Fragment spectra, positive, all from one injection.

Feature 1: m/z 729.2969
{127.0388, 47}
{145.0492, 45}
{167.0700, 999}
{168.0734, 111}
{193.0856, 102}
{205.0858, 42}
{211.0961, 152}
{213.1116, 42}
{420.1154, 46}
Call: Ion C34H49O17+, likely [M+H]+ of C34H48O17; structure open. Confidence 0.92. Retention 4.2 min.
Peak formulas, by exact mass: 127.0388 C6H7O3+; 145.0492 C6H9O4+; 167.0700 C9H11O3+; 193.0856 C11H13O3+; 205.0858 C12H13O3+; 211.0961 C11H15O4+; 213.1116 C11H17O4+

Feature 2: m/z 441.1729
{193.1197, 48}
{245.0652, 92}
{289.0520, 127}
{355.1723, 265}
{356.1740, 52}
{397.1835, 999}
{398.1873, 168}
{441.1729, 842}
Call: Ion C19H30NaO10+, likely [M+Na]+ of C19H30O10; structure open. Confidence 0.91. Retention 4.3 min.
Peak formulas, by exact mass: 193.1197 C10H18NaO2+; 245.0652 C10H13O7+; 289.0520 C9H14NaO9+; 355.1723 C16H28NaO7+; 397.1835 C18H30NaO8+; 441.1729 C19H30NaO10+ precursor

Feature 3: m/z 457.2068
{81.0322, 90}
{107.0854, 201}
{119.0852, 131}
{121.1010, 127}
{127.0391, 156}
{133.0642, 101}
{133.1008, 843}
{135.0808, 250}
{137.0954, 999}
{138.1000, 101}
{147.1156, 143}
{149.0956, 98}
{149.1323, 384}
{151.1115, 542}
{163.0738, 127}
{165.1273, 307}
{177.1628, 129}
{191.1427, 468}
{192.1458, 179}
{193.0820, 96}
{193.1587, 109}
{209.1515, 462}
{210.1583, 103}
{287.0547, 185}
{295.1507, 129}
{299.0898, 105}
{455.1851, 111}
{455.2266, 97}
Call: Ion C22H33O10+, likely [M+H]+ of C22H32O10; structure open. Confidence 0.90. Retention 4.2 min.
Chance of each structure for C22H32O10 [M+H]+: CC1=CC(=O)CC(C)(C)C1C=CC(C)OC1OC(COC(=O)CC(=O)O)C(O)C(O)C1O (in silico), p=19%; none of these, p=81%
Peak formulas, by exact mass: 107.0854 C8H11+; 119.0852 C9H11+; 121.1010 C9H13+; 127.0391 C6H7O3+; 133.0642 C9H9O+; 133.1008 C10H13+; 135.0808 C9H11O+; 137.0954 C9H13O+; 147.1156 C11H15+; 149.0956 C10H13O+; 149.1323 C11H17+; 151.1115 C10H15O+; 165.1273 C11H17O+; 177.1628 C13H21+; 191.1427 C13H19O+; 193.1587 C13H21O+

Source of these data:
Study organism: Homo sapiens
Acquired on: maXis
Sample metadata: extract: ethanol; method: C18 RP-UHPLC, positive polarity, Bruker maXis Impact; material: blackberries
Study: CIAO C18-LC-MS/MS Positive Polarity
Keywords: fecal, plasma, food
